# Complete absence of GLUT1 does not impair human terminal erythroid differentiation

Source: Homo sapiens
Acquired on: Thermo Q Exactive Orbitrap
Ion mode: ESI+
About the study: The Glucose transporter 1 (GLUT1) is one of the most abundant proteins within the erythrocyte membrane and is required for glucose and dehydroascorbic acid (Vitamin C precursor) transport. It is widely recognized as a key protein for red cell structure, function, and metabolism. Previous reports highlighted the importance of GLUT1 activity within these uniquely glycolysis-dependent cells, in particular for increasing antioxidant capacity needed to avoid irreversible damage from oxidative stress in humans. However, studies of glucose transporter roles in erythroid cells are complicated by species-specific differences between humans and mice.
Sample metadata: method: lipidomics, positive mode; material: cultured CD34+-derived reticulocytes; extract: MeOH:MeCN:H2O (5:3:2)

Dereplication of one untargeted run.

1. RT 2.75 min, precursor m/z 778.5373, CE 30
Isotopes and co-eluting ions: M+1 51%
86.0971 8 C5H12N+
92.1010 2
125.0001 3
184.0733 100 C5H15NO4P+
-> PC 36:6, C44H76NO8P, [M+H]+; phosphatidylcholine by its class-specific fragments. Only the total of carbons and double bonds is known.

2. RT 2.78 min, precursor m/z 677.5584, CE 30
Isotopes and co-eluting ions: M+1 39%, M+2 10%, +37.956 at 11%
59.0612 5 C2H7N2+
86.0970 8 C5H12N+
92.1007 5
92.1069 3
124.9998 3
184.0733 100 C5H15NO4P+
450.9149 2
524.1198 2
-> Lipid: SM 32:0;O2 (C37H77N2O6P, [M+H]+). Only the total of carbons and double bonds is known.

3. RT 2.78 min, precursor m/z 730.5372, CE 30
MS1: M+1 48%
86.0970 7 C5H12N+
92.1011 2
124.9997 3
184.0732 100 C5H15NO4P+
-> Lipid: PC 32:2 (C40H76NO8P, [M+H]+).

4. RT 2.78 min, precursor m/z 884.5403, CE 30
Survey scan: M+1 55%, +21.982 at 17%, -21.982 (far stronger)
73.0488 20
92.1050 62
95.0352 17
166.1874 20
184.0738 100
184.0886 22
207.9991 42 C3H8NNaO6P+
301.8469 22
425.3456 24
804.1041 25
-> The ion is C48H80NNaO10P+. Class: Glycerophospholipids. This ion alone may not settle the call. Estimated probability 0.95.

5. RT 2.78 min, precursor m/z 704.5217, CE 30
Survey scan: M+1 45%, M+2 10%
86.0971 9 C5H12N+
118.1228 16 C6H16NO+
132.9110 4
167.2162 4
184.0732 100 C5H15NO4P+
185.0771 8
253.0749 5
265.7754 5
-> PC 30:1, C38H74NO8P, [M+H]+; phosphatidylcholine by its class-specific fragments.

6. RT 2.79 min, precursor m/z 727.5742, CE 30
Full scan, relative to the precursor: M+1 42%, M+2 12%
59.0611 4 C2H7N2+
86.0971 8 C5H12N+
92.1015 4
102.9457 2
125.0001 3
184.0732 100 C5H15NO4P+
442.9893 3
455.1040 2
618.7717 3
652.6027 2
-> SM 36:3;O2, C41H79N2O6P, [M+H]+; sphingomyelin by its class-specific fragments. Only the total of carbons and double bonds is known.

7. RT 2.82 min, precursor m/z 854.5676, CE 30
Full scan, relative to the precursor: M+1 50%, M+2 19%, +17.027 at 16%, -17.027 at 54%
60.0817 4
63.0409 4
86.0972 7 C5H12N+
92.0996 5
92.1048 13
125.0000 5 C2H6O4P+
184.0730 100 C5H15NO4P+
278.0611 5
-> Level 3: PC 42:10 | C50H80NO8P | [M+H]+. Sum composition; the individual chains are not resolved.

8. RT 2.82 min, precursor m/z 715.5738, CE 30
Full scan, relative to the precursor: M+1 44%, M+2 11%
59.0611 5 C2H7N2+
86.0970 8 C5H12N+
92.1000 4
92.1059 5
124.9993 3
184.0732 100 C5H15NO4P+
195.8080 2
330.1829 2
334.8635 2
680.7903 3
-> [M+H]+ of SM 35:2;O2, C40H79N2O6P (rule-based lipid annotation).

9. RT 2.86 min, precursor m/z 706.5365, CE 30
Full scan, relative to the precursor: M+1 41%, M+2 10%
86.0970 8 C5H12N+
125.0000 3
184.0732 100 C5H15NO4P+
185.0768 7
186.0777 6
-> PC 30:0, C38H76NO8P, [M+H]+; phosphatidylcholine by its class-specific fragments. Only the total of carbons and double bonds is known.

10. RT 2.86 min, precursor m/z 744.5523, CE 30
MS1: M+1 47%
86.0969 9 C5H12N+
92.1057 3
124.9999 3
184.0732 100 C5H15NO4P+
-> The ion is C41H79NO8P+. Class: Glycerophospholipids. Estimated probability 1.00.

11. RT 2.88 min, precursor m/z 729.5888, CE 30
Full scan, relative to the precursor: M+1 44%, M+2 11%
86.0970 7 C5H12N+
124.9998 3
184.0732 100 C5H15NO4P+
-> Level 3: SM 36:2;O2 | C41H81N2O6P | [M+H]+. Sum composition; the individual chains are not resolved.

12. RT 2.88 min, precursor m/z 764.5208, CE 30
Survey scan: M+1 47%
67.0550 19 C5H7+
79.0550 10 C6H7+
81.0705 22 C6H9+
91.0548 14 C7H7+
93.0704 11 C7H9+
95.0859 19 C7H11+
119.0858 10 C9H11+
184.0732 100 C5H15NO4P+
337.2731 27
623.5022 37
-> The ion is C43H75NO8P+. Class: Glycerophospholipids. Estimated probability 1.00.

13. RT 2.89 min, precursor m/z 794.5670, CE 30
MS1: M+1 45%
60.0815 2
86.0970 9 C5H12N+
92.0993 2
92.1056 4
124.9999 4
184.0732 100 C5H15NO4P+
-> The ion is C45H81NO8P+. Class: Glycerophospholipids. Estimated probability 1.00.

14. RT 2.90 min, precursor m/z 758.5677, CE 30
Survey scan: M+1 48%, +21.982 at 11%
86.0970 8 C5H12N+
124.9999 3
184.0731 100 C5H15NO4P+
-> Lipid PC 34:2 (C42H80NO8P, [M+H]+); chains and positions are not fixed. Estimated probability 0.97.

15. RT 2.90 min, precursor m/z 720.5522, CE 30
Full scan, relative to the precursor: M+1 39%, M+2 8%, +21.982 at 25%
86.0970 7 C5H12N+
92.1017 9
124.9998 4
184.0733 100 C5H15NO4P+
-> [M+H]+ of PC 31:0, C39H78NO8P (rule-based lipid annotation).

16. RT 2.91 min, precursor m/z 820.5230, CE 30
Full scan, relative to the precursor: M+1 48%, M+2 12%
86.0971 85 C5H12N+
92.1032 29
134.0988 7
162.9556 100
184.0733 41
497.5643 8
761.4520 36 C39H72KNaO8P+
800.7184 8
-> The ion is C42H81KNNaO8P+. This ion alone may not settle the call. Estimated probability 0.93.

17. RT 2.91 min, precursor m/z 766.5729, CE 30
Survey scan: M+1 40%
86.0971 7 C5H12N+
92.1009 3
92.1069 2
124.9997 3
184.0732 100 C5H15NO4P+
625.5131 3
-> Level 3: PC O-36:5 | C44H80NO7P | [M+H]+.

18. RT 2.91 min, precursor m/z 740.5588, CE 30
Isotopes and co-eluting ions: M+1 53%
81.0704 14 C6H9+
86.0970 12 C5H12N+
91.0547 9 C7H7+
92.1046 29
95.0861 11 C7H11+
107.0860 11 C8H11+
184.0732 100 C5H15NO4P+
286.1245 8
599.5009 31
708.4808 10
-> ether phosphatidylcholine; PC O-34:4; C42H78NO7P; [M+H]+.

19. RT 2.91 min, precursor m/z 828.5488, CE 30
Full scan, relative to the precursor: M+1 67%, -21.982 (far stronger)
92.1049 21
135.9210 18
184.0582 20 C6H11NNaO4+
184.0729 100 C9H12O4+•
270.0497 18
293.2577 20
381.6599 20
-> The ion is C46H80NNaO8P+. Class: Glycerophospholipids. This ion alone may not settle the call. Estimated probability 0.96.

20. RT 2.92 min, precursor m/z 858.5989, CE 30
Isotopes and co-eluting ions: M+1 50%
60.0815 2
86.0971 10 C5H12N+
92.1010 2
125.0000 4
184.0733 100 C5H15NO4P+
-> Fragments are those of a phosphatidylcholine. Mass fits PC 42:8, C50H84NO8P, as [M+H]+.

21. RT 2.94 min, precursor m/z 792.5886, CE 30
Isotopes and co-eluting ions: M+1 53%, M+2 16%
86.0970 9 C5H12N+
124.9998 4
184.0732 100 C5H15NO4P+
-> Lipid: PC O-38:6 (C46H82NO7P, [M+H]+).

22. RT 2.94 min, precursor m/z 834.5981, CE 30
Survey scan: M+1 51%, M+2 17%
86.0971 8 C5H12N+
125.0002 4 C2H6O4P+
184.0733 100 C5H15NO4P+
-> Fragments are those of a phosphatidylcholine. Mass fits PC 40:6, C48H84NO8P, as [M+H]+.

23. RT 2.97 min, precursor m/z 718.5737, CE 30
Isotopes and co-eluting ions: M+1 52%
86.0970 8 C5H12N+
184.0732 100 C5H15NO4P+
577.5068 3
-> Level 3: PC O-32:1 | C40H80NO7P | [M+H]+.

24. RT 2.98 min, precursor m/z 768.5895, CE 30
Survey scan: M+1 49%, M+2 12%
86.0970 8 C5H12N+
125.0000 3
184.0732 100 C5H15NO4P+
-> Lipid: PC O-36:4 (C44H82NO7P, [M+H]+).

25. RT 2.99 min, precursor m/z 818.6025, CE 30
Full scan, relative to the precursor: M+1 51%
86.0970 7 C5H12N+
125.0000 3
184.0732 100 C5H15NO4P+
-> [M+H]+ of PC O-40:7, C48H84NO7P (rule-based lipid annotation).

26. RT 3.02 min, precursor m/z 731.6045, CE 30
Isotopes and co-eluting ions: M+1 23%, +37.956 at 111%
83.0497 2
86.0969 6 C5H12N+
92.1033 11
125.0001 3
149.0597 2
163.1120 14 C11H15O+
184.0732 100 C5H15NO4P+
-> sphingomyelin; SM 36:1;O2; C41H83N2O6P; [M+H]+. Sum composition; the individual chains are not resolved.

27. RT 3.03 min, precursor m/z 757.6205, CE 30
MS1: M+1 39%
60.0816 2
86.0971 6 C5H12N+
124.9999 3
184.0732 100 C5H15NO4P+
-> Lipid: SM 38:2;O2 (C43H85N2O6P, [M+H]+).

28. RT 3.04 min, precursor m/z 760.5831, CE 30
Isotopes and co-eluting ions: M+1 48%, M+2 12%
86.0970 7 C5H12N+
125.0001 2
184.0732 100 C5H15NO4P+
-> Level 3: PC 34:1 | C42H82NO8P | [M+H]+.

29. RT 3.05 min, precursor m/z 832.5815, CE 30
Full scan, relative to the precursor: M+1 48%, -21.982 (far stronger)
86.0971 23 C5H12N+
91.0550 3
92.1015 15
125.0000 3
146.9815 34 C2H5NaO4P+
184.0732 100
341.3053 4
649.5140 48
773.5017 13
832.5878 3 C46H84NNaO8P+ precursor
-> The ion is C46H84NNaO8P+. Class: Glycerophospholipids. Estimated probability 0.97.

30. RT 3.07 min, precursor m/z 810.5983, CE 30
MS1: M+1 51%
86.0970 9 C5H12N+
124.9997 4
184.0732 100 C5H15NO4P+
-> Fragments are those of a phosphatidylcholine. Mass fits PC 38:4, C46H84NO8P, as [M+H]+. Only the total of carbons and double bonds is known.

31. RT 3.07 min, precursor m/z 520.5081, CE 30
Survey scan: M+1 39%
59.0612 5
82.0656 3
92.1015 4
186.9934 2
194.1459 3
236.2364 6
252.2684 8
264.2684 100 C18H34N+
264.2971 4
282.2791 12 C18H36NO+
-> Lipid: Cer 18:1;O2/16:0 (C34H67NO3, [M+H-H2O]+).

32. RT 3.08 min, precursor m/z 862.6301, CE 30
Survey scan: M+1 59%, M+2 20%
66.8930 2
86.0970 9 C5H12N+
124.9996 3
172.8477 3
184.0732 100 C5H15NO4P+
193.7944 3
-> Level 3: PC 42:6 | C50H88NO8P | [M+H]+.

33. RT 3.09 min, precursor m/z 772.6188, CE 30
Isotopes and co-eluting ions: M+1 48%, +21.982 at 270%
86.0970 8 C5H12N+
125.0000 3
184.0732 100 C5H15NO4P+
-> Lipid: PC O-36:2 (C44H86NO7P, [M+H]+).

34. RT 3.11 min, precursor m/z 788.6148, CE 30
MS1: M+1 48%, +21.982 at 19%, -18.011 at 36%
86.0970 8 C5H12N+
124.9999 3
184.0732 100 C5H15NO4P+
-> Lipid PC 36:1 (C44H86NO8P, [M+H]+); chains and positions are not fixed. Estimated probability 0.96.

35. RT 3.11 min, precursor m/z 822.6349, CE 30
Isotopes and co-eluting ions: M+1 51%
86.0971 9 C5H12N+
124.9999 3
184.0732 100 C5H15NO4P+
-> [M+H]+ of PC O-40:5, C48H88NO7P (rule-based lipid annotation). Sum composition; the individual chains are not resolved.

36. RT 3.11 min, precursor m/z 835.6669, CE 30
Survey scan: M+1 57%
86.0970 8 C5H12N+
124.9999 4
184.0732 100
-> The ion is C47H93N2NaO6P+. Class: Sphingolipids. This ion alone may not settle the call. Estimated probability 0.94.

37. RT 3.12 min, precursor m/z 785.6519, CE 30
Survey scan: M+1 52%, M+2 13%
86.0970 8 C5H12N+
124.9997 4
184.0732 100 C5H15NO4P+
-> SM 40:2;O2, C45H89N2O6P, [M+H]+; sphingomyelin by its class-specific fragments.

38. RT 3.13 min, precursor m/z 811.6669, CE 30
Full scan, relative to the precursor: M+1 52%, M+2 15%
86.0970 8 C5H12N+
124.9998 4
184.0732 100 C5H15NO4P+
-> sphingomyelin; SM 42:3;O2; C47H91N2O6P; [M+H]+.
